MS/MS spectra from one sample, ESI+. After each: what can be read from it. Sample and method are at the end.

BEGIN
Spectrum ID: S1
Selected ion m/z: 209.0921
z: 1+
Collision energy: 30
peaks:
109.077 (100) [C6H9N2+]
209.094 (81) [precursor]
101.060 (58) [C5H9O2+]
137.108 (39) [C8H13N2+]
55.055 (25) [C4H7+]
181.098 (17) [C9H13N2O2+]
191.083 (17) [C10H11N2O2+]
70.066 (17) [C4H8N+]
191.119 (10)
192.067 (10) [C10H10NO3+]
84.081 (9) [C5H10N+]
83.050 (9) [C5H7O+]
123.092 (9) [C7H11N2+]
163.088 (9) [C9H11N2O+]
110.072 (9)
94.066 (8) [C6H8N+]
167.082 (6) [C8H11N2O2+]
191.071 (6)
136.077 (6) [C8H10NO+]
163.077 (6)
164.120 (5)
86.097 (5)
59.050 (5) [C3H7O+]
177.056 (5)
149.061 (5) [C9H9O2+]
122.061 (5) [C7H8NO+]
END
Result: The ion is C10H13N2O3+. (p = 0.91).

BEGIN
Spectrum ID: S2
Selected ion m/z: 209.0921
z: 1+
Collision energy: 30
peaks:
109.077 (100) [C6H9N2+]
209.094 (79) [precursor]
101.060 (53) [C5H9O2+]
137.108 (38) [C8H13N2+]
55.055 (27) [C4H7+]
70.066 (16) [C4H8N+]
191.083 (16) [C10H11N2O2+]
181.098 (15) [C9H13N2O2+]
191.119 (11)
94.066 (11) [C6H8N+]
192.067 (10) [C10H10NO3+]
123.092 (9) [C7H11N2+]
83.050 (8) [C5H7O+]
110.072 (8)
84.081 (8) [C5H10N+]
164.119 (6)
163.087 (6) [C9H11N2O+]
136.077 (6) [C8H10NO+]
149.061 (5) [C9H9O2+]
177.055 (5)
121.065 (5) [C8H9O+]
167.083 (5) [C8H11N2O2+]
146.061 (5) [C9H8NO+]
163.077 (5)
59.049 (5) [C3H7O+]
END
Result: The ion is C10H13N2O3+. (p = 0.91).

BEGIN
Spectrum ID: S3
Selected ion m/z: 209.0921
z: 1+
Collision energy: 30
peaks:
109.077 (100) [C6H9N2+]
209.094 (78) [precursor]
101.060 (51) [C5H9O2+]
137.108 (37) [C8H13N2+]
55.055 (19) [C4H7+]
70.066 (17) [C4H8N+]
191.083 (15) [C10H11N2O2+]
181.098 (15) [C9H13N2O2+]
94.066 (15) [C6H8N+]
192.067 (10) [C10H10NO3+]
191.119 (9)
163.088 (9) [C9H11N2O+]
110.072 (9)
84.081 (9) [C5H10N+]
123.092 (8) [C7H11N2+]
83.050 (7) [C5H7O+]
136.077 (6) [C8H10NO+]
191.072 (6)
146.061 (6) [C9H8NO+]
163.077 (6)
121.066 (6) [C8H9O+]
167.083 (6) [C8H11N2O2+]
122.061 (5) [C7H8NO+]
177.056 (5)
150.056 (5) [C8H8NO2+]
149.061 (4) [C9H9O2+]
123.064 (4)
164.119 (4)
END
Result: The ion is C10H13N2O3+. (p = 0.91).

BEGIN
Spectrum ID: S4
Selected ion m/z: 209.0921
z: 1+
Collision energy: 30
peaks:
109.077 (100) [C6H9N2+]
209.094 (76) [precursor]
101.060 (54) [C5H9O2+]
137.108 (31) [C8H13N2+]
55.055 (25) [C4H7+]
191.082 (21) [C10H11N2O2+]
181.098 (18) [C9H13N2O2+]
70.066 (15) [C4H8N+]
192.067 (13) [C10H10NO3+]
94.066 (12) [C6H8N+]
110.072 (11)
191.119 (10)
123.092 (10) [C7H11N2+]
84.081 (9) [C5H10N+]
83.050 (8) [C5H7O+]
163.088 (7) [C9H11N2O+]
163.077 (6)
136.077 (6) [C8H10NO+]
167.082 (5) [C8H11N2O2+]
59.049 (5) [C3H7O+]
122.061 (5) [C7H8NO+]
150.056 (5) [C8H8NO2+]
110.061 (5) [C6H8NO+]
123.064 (5)
146.061 (5) [C9H8NO+]
164.120 (4)
87.044 (4) [C4H7O2+]
END
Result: The ion is C10H13N2O3+. (p = 0.91).

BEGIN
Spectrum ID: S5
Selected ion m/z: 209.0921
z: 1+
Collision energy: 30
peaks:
109.077 (100) [C6H9N2+]
209.094 (79) [precursor]
101.060 (48) [C5H9O2+]
137.108 (31) [C8H13N2+]
55.055 (24) [C4H7+]
191.083 (18) [C10H11N2O2+]
70.066 (16) [C4H8N+]
181.098 (16) [C9H13N2O2+]
94.066 (15) [C6H8N+]
192.067 (10) [C10H10NO3+]
191.119 (9)
83.050 (9) [C5H7O+]
110.072 (8)
146.061 (8) [C9H8NO+]
123.093 (7) [C7H11N2+]
84.081 (7) [C5H10N+]
163.087 (7) [C9H11N2O+]
136.077 (6) [C8H10NO+]
59.050 (6) [C3H7O+]
164.120 (6)
87.045 (5) [C4H7O2+]
191.072 (5)
149.061 (5) [C9H9O2+]
110.061 (5) [C6H8NO+]
163.077 (5)
122.061 (5) [C7H8NO+]
174.056 (4) [C10H8NO2+]
123.064 (4)
END
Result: The ion is C10H13N2O3+. (p = 0.91).

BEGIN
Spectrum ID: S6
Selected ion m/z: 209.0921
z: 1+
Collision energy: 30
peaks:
109.077 (100) [C6H9N2+]
209.094 (83) [precursor]
101.060 (56) [C5H9O2+]
137.108 (30) [C8H13N2+]
55.055 (25) [C4H7+]
191.082 (22) [C10H11N2O2+]
70.066 (18) [C4H8N+]
181.098 (18) [C9H13N2O2+]
94.066 (17) [C6H8N+]
192.067 (12) [C10H10NO3+]
191.119 (12)
146.061 (10) [C9H8NO+]
123.092 (9) [C7H11N2+]
110.072 (9)
84.081 (9) [C5H10N+]
136.077 (9) [C8H10NO+]
163.088 (8) [C9H11N2O+]
83.050 (8) [C5H7O+]
164.119 (7)
163.077 (6)
167.082 (6) [C8H11N2O2+]
87.045 (6) [C4H7O2+]
150.056 (5) [C8H8NO2+]
149.061 (5) [C9H9O2+]
191.072 (5)
110.061 (5) [C6H8NO+]
122.061 (5) [C7H8NO+]
59.049 (5) [C3H7O+]
END
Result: The ion is C10H13N2O3+. (p = 0.91).

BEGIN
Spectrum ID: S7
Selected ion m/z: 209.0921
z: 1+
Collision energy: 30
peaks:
109.077 (100) [C6H9N2+]
209.093 (86) [precursor]
101.060 (57) [C5H9O2+]
137.108 (28) [C8H13N2+]
55.055 (26) [C4H7+]
191.082 (22) [C10H11N2O2+]
70.066 (18) [C4H8N+]
94.066 (18) [C6H8N+]
181.098 (17) [C9H13N2O2+]
192.067 (14) [C10H10NO3+]
191.119 (13)
136.077 (11) [C8H10NO+]
123.092 (10) [C7H11N2+]
84.081 (10) [C5H10N+]
163.088 (9) [C9H11N2O+]
110.072 (8)
87.044 (8) [C4H7O2+]
164.119 (7)
146.061 (7) [C9H8NO+]
83.050 (6) [C5H7O+]
122.061 (6) [C7H8NO+]
121.065 (6) [C8H9O+]
59.049 (6) [C3H7O+]
123.064 (6)
150.056 (5) [C8H8NO2+]
149.061 (5) [C9H9O2+]
177.056 (5)
163.077 (5)
END
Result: The ion is C10H13N2O3+. (p = 0.91).

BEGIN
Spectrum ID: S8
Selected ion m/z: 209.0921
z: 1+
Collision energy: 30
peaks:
109.077 (100) [C6H9N2+]
209.093 (84) [precursor]
101.060 (54) [C5H9O2+]
137.108 (27) [C8H13N2+]
191.083 (24) [C10H11N2O2+]
55.055 (24) [C4H7+]
70.066 (19) [C4H8N+]
94.066 (19) [C6H8N+]
123.093 (17) [C7H11N2+]
191.119 (15)
181.098 (15) [C9H13N2O2+]
192.067 (14) [C10H10NO3+]
87.045 (13) [C4H7O2+]
163.088 (12) [C9H11N2O+]
136.077 (9) [C8H10NO+]
83.050 (9) [C5H7O+]
110.072 (9)
146.061 (8) [C9H8NO+]
84.081 (8) [C5H10N+]
122.061 (8) [C7H8NO+]
150.056 (7) [C8H8NO2+]
121.065 (7) [C8H9O+]
191.072 (7)
164.119 (7)
123.064 (7)
167.082 (6) [C8H11N2O2+]
59.050 (6) [C3H7O+]
110.061 (5) [C6H8NO+]
END
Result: The ion is C10H13N2O3+. (p = 0.91).

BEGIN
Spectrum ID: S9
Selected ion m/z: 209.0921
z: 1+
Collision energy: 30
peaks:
109.077 (100) [C6H9N2+]
209.094 (88) [precursor]
101.060 (43) [C5H9O2+]
191.082 (22) [C10H11N2O2+]
55.055 (22) [C4H7+]
137.108 (19) [C8H13N2+]
70.066 (19) [C4H8N+]
94.066 (18) [C6H8N+]
181.098 (18) [C9H13N2O2+]
87.045 (18) [C4H7O2+]
123.092 (17) [C7H11N2+]
191.119 (15)
192.067 (13) [C10H10NO3+]
146.061 (10) [C9H8NO+]
84.081 (10) [C5H10N+]
163.088 (10) [C9H11N2O+]
136.077 (9) [C8H10NO+]
164.119 (8)
110.072 (7)
83.050 (7) [C5H7O+]
163.077 (6)
123.064 (6)
167.083 (6) [C8H11N2O2+]
59.050 (5) [C3H7O+]
121.066 (5) [C8H9O+]
122.061 (5) [C7H8NO+]
150.055 (5) [C8H8NO2+]
174.056 (5) [C10H8NO2+]
END
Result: The ion is C10H13N2O3+. (p = 0.91).

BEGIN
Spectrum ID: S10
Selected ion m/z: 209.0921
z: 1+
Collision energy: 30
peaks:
109.077 (100) [C6H9N2+]
209.093 (89) [precursor]
101.060 (53) [C5H9O2+]
123.092 (30) [C7H11N2+]
87.044 (29) [C4H7O2+]
191.082 (28) [C10H11N2O2+]
137.108 (25) [C8H13N2+]
55.055 (21) [C4H7+]
94.066 (20) [C6H8N+]
181.098 (20) [C9H13N2O2+]
70.066 (19) [C4H8N+]
191.119 (17)
192.067 (14) [C10H10NO3+]
163.087 (11) [C9H11N2O+]
84.081 (11) [C5H10N+]
136.076 (10) [C8H10NO+]
146.061 (9) [C9H8NO+]
83.050 (9) [C5H7O+]
110.072 (9)
164.119 (8)
122.061 (7) [C7H8NO+]
174.056 (6) [C10H8NO2+]
110.061 (6) [C6H8NO+]
59.050 (6) [C3H7O+]
121.066 (6) [C8H9O+]
163.077 (6)
150.055 (5) [C8H8NO2+]
167.082 (5) [C8H11N2O2+]
END
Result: The ion is C10H13N2O3+. (p = 0.92).

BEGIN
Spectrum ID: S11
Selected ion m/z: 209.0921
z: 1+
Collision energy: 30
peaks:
109.077 (100) [C6H9N2+]
209.094 (94) [precursor]
101.060 (51) [C5H9O2+]
87.045 (41) [C4H7O2+]
123.092 (41) [C7H11N2+]
191.082 (28) [C10H11N2O2+]
70.066 (23) [C4H8N+]
55.055 (22) [C4H7+]
137.108 (20) [C8H13N2+]
94.066 (20) [C6H8N+]
181.098 (17) [C9H13N2O2+]
192.067 (14) [C10H10NO3+]
191.119 (12)
163.088 (11) [C9H11N2O+]
110.072 (11)
136.077 (10) [C8H10NO+]
164.119 (9)
84.081 (9) [C5H10N+]
146.061 (8) [C9H8NO+]
150.056 (6) [C8H8NO2+]
163.077 (6)
83.050 (6) [C5H7O+]
174.056 (6) [C10H8NO2+]
191.071 (6)
122.061 (5) [C7H8NO+]
149.061 (5) [C9H9O2+]
110.061 (5) [C6H8NO+]
59.049 (4) [C3H7O+]
END
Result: The ion is C10H13N2O3+. (p = 0.92).

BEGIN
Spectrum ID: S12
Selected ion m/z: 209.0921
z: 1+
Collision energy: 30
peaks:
209.094 (100) [precursor]
109.077 (95) [C6H9N2+]
101.060 (50) [C5H9O2+]
123.092 (49) [C7H11N2+]
87.045 (47) [C4H7O2+]
191.082 (27) [C10H11N2O2+]
55.055 (26) [C4H7+]
70.066 (20) [C4H8N+]
181.098 (19) [C9H13N2O2+]
137.108 (18) [C8H13N2+]
94.066 (17) [C6H8N+]
191.119 (17)
192.067 (12) [C10H10NO3+]
110.072 (11)
84.081 (11) [C5H10N+]
163.087 (9) [C9H11N2O+]
146.061 (9) [C9H8NO+]
83.050 (8) [C5H7O+]
136.077 (8) [C8H10NO+]
164.119 (7)
163.077 (7)
122.061 (6) [C7H8NO+]
150.056 (6) [C8H8NO2+]
59.050 (5) [C3H7O+]
149.061 (5) [C9H9O2+]
121.066 (5) [C8H9O+]
177.056 (5)
174.056 (5) [C10H8NO2+]
END
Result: The ion is C10H13N2O3+. (p = 0.92).

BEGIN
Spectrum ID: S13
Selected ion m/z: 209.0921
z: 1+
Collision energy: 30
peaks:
209.094 (100) [precursor]
109.077 (97) [C6H9N2+]
123.092 (57) [C7H11N2+]
87.045 (56) [C4H7O2+]
101.060 (50) [C5H9O2+]
191.082 (27) [C10H11N2O2+]
55.055 (23) [C4H7+]
70.066 (19) [C4H8N+]
137.108 (18) [C8H13N2+]
94.066 (17) [C6H8N+]
191.119 (15)
181.098 (15) [C9H13N2O2+]
110.072 (11)
192.067 (11) [C10H10NO3+]
84.081 (10) [C5H10N+]
163.088 (9) [C9H11N2O+]
164.119 (9)
146.061 (9) [C9H8NO+]
136.077 (7) [C8H10NO+]
83.050 (7) [C5H7O+]
167.083 (5) [C8H11N2O2+]
110.061 (5) [C6H8NO+]
123.064 (5)
121.066 (5) [C8H9O+]
59.049 (5) [C3H7O+]
122.061 (5) [C7H8NO+]
150.056 (5) [C8H8NO2+]
191.072 (5)
END
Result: The ion is C10H13N2O3+. (p = 0.92).

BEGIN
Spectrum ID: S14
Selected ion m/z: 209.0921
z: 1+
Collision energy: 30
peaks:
209.094 (100) [precursor]
109.077 (90) [C6H9N2+]
123.092 (64) [C7H11N2+]
87.045 (63) [C4H7O2+]
101.060 (44) [C5H9O2+]
191.082 (29) [C10H11N2O2+]
55.055 (23) [C4H7+]
70.066 (20) [C4H8N+]
181.098 (18) [C9H13N2O2+]
137.108 (17) [C8H13N2+]
94.066 (16) [C6H8N+]
191.119 (13)
192.067 (13) [C10H10NO3+]
110.072 (13)
84.081 (10) [C5H10N+]
163.087 (9) [C9H11N2O+]
164.119 (8)
146.061 (7) [C9H8NO+]
136.077 (7) [C8H10NO+]
150.056 (6) [C8H8NO2+]
59.050 (6) [C3H7O+]
123.064 (5)
83.050 (5) [C5H7O+]
149.061 (5) [C9H9O2+]
177.055 (5)
149.072 (4) [C8H9N2O+]
167.082 (4) [C8H11N2O2+]
174.056 (4) [C10H8NO2+]
END
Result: The ion is C10H13N2O3+. (p = 0.90).

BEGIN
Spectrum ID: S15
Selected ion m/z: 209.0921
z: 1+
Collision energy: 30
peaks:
209.094 (100) [precursor]
109.077 (100) [C6H9N2+]
123.092 (74) [C7H11N2+]
87.045 (71) [C4H7O2+]
101.060 (46) [C5H9O2+]
191.082 (29) [C10H11N2O2+]
55.055 (25) [C4H7+]
70.066 (22) [C4H8N+]
137.108 (18) [C8H13N2+]
94.066 (16) [C6H8N+]
181.098 (16) [C9H13N2O2+]
191.119 (13)
110.072 (11)
163.088 (11) [C9H11N2O+]
192.067 (11) [C10H10NO3+]
164.119 (10)
136.077 (9) [C8H10NO+]
84.081 (8) [C5H10N+]
83.050 (7) [C5H7O+]
146.061 (6) [C9H8NO+]
150.056 (6) [C8H8NO2+]
123.064 (6)
163.077 (5)
180.103 (5)
191.071 (5)
149.072 (5) [C8H9N2O+]
122.061 (5) [C7H8NO+]
110.061 (5) [C6H8NO+]
END
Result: The ion is C10H13N2O3+. (p = 0.90).

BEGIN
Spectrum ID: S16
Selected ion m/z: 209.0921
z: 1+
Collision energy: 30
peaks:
209.094 (100) [precursor]
109.077 (92) [C6H9N2+]
123.092 (74) [C7H11N2+]
87.045 (71) [C4H7O2+]
101.060 (44) [C5H9O2+]
191.082 (29) [C10H11N2O2+]
55.055 (19) [C4H7+]
70.066 (19) [C4H8N+]
181.098 (17) [C9H13N2O2+]
137.108 (16) [C8H13N2+]
110.072 (13)
191.119 (13)
94.066 (12) [C6H8N+]
164.119 (9)
192.067 (9) [C10H10NO3+]
84.081 (8) [C5H10N+]
163.088 (8) [C9H11N2O+]
83.050 (8) [C5H7O+]
136.077 (7) [C8H10NO+]
180.103 (6)
146.061 (6) [C9H8NO+]
59.050 (5) [C3H7O+]
149.061 (5) [C9H9O2+]
110.060 (5) [C6H8NO+]
163.077 (5)
167.083 (4) [C8H11N2O2+]
123.064 (4)
164.072 (4) [C9H10NO2+]
END
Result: The ion is C10H13N2O3+. (p = 0.92).

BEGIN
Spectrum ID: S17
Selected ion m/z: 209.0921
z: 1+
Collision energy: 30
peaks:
209.094 (100) [precursor]
109.077 (91) [C6H9N2+]
87.045 (77) [C4H7O2+]
123.092 (75) [C7H11N2+]
101.060 (41) [C5H9O2+]
191.082 (28) [C10H11N2O2+]
70.066 (22) [C4H8N+]
55.055 (20) [C4H7+]
181.098 (18) [C9H13N2O2+]
137.108 (17) [C8H13N2+]
191.119 (15)
94.066 (13) [C6H8N+]
192.067 (11) [C10H10NO3+]
110.072 (10)
163.088 (8) [C9H11N2O+]
84.081 (8) [C5H10N+]
83.050 (8) [C5H7O+]
186.062 (7)
164.119 (6)
136.077 (6) [C8H10NO+]
163.078 (5)
150.056 (5) [C8H8NO2+]
146.061 (5) [C9H8NO+]
122.061 (5) [C7H8NO+]
149.072 (5) [C8H9N2O+]
180.103 (5)
59.050 (4) [C3H7O+]
164.108 (4)
END
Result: The ion is C10H13N2O3+. (p = 0.92).

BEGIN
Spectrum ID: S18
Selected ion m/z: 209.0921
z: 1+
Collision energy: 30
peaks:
209.094 (100) [precursor]
109.077 (87) [C6H9N2+]
123.092 (81) [C7H11N2+]
87.045 (76) [C4H7O2+]
101.060 (40) [C5H9O2+]
191.082 (28) [C10H11N2O2+]
70.066 (21) [C4H8N+]
137.108 (19) [C8H13N2+]
55.055 (18) [C4H7+]
181.098 (16) [C9H13N2O2+]
191.119 (14)
110.072 (12)
163.088 (11) [C9H11N2O+]
164.119 (11)
94.066 (10) [C6H8N+]
84.081 (8) [C5H10N+]
192.067 (7) [C10H10NO3+]
136.077 (6) [C8H10NO+]
186.062 (6)
146.061 (5) [C9H8NO+]
83.050 (5) [C5H7O+]
150.056 (5) [C8H8NO2+]
180.103 (5)
177.056 (5)
163.077 (5)
123.064 (5)
59.050 (5) [C3H7O+]
122.061 (5) [C7H8NO+]
END
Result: Best ion formula, uncertain: C10H13N2O3+. (p = 0.89).

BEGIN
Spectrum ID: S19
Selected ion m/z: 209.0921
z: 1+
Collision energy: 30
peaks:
209.093 (100) [precursor]
109.077 (86) [C6H9N2+]
123.092 (79) [C7H11N2+]
87.045 (74) [C4H7O2+]
101.060 (36) [C5H9O2+]
191.082 (29) [C10H11N2O2+]
70.066 (21) [C4H8N+]
181.098 (18) [C9H13N2O2+]
137.108 (18) [C8H13N2+]
55.055 (17) [C4H7+]
191.119 (13)
110.072 (10)
94.066 (10) [C6H8N+]
163.087 (9) [C9H11N2O+]
164.119 (9)
186.063 (8)
180.103 (8)
84.081 (7) [C5H10N+]
192.067 (5) [C10H10NO3+]
136.077 (5) [C8H10NO+]
83.050 (5) [C5H7O+]
121.065 (4) [C8H9O+]
122.061 (4) [C7H8NO+]
123.064 (4)
163.096 (4)
82.065 (4) [C5H8N+]
167.082 (3) [C8H11N2O2+]
108.069 (3)
END
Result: The ion is C10H13N2O3+. (p = 0.92).

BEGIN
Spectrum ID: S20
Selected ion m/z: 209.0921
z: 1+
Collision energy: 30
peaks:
209.093 (100) [precursor]
109.077 (86) [C6H9N2+]
87.045 (70) [C4H7O2+]
123.092 (68) [C7H11N2+]
101.060 (36) [C5H9O2+]
191.082 (23) [C10H11N2O2+]
70.066 (20) [C4H8N+]
55.055 (17) [C4H7+]
181.098 (17) [C9H13N2O2+]
137.108 (14) [C8H13N2+]
191.119 (13)
110.072 (10)
163.087 (8) [C9H11N2O+]
94.066 (8) [C6H8N+]
164.119 (7)
192.067 (7) [C10H10NO3+]
186.062 (6)
84.081 (6) [C5H10N+]
180.103 (6)
123.064 (6)
83.050 (5) [C5H7O+]
136.076 (5) [C8H10NO+]
122.061 (5) [C7H8NO+]
191.071 (4)
108.069 (4)
121.065 (4) [C8H9O+]
163.076 (4)
164.071 (4) [C9H10NO2+]
END
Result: The ion is C10H13N2O3+. (p = 0.92).

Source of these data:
MS platform: Thermo Orbitrap Exploris 480
Study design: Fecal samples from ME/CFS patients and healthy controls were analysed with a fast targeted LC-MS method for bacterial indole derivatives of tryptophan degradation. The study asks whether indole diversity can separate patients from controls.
Run details: clinical group: healthy control; material: feces; extract: 50% methanol, C18 solid phase extraction; sample source: Fecal sample; condition: Control
Data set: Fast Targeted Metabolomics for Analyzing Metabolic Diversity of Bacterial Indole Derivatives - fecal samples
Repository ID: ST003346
